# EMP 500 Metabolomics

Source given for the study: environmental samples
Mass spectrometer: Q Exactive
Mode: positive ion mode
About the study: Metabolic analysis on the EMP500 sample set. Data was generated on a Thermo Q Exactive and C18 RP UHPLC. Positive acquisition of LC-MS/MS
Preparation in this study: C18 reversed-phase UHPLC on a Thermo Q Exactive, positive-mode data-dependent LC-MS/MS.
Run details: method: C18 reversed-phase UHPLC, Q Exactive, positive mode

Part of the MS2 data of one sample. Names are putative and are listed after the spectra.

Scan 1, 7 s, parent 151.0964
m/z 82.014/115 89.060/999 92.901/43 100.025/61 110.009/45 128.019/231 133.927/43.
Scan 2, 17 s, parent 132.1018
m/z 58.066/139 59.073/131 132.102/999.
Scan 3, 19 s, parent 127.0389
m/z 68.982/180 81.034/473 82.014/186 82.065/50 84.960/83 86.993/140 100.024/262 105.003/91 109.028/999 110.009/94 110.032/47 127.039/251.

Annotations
1 (151.0964): C6H15O4+; most likely C6H14O4 as [M+H]+. No structure assigned.
Fragment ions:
  89.060 = C4H9O2+ (loss of C2H6O2)
Candidates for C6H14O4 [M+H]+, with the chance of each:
  Triethylene glycol, OCCOCCOCCO 0.54
  other 0.46
2 (132.1018): The ion is C6H14NO2+.
Fragment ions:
  132.102 = C6H14NO2+ precursor
  58.066 = C3H8N+ (loss of C3H6O2)
Candidates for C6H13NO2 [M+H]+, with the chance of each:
  Alanine betaine, CC(C(=O)[O-])[N+](C)(C)C 0.27
  other 0.73
3 (127.0389): The ion is C6H7O3+.
Fragment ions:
  127.039 = C6H7O3+ precursor
  109.028 = C6H5O2+ (loss of H2O)
  81.034 = C5H5O+ (loss of CH2O2)
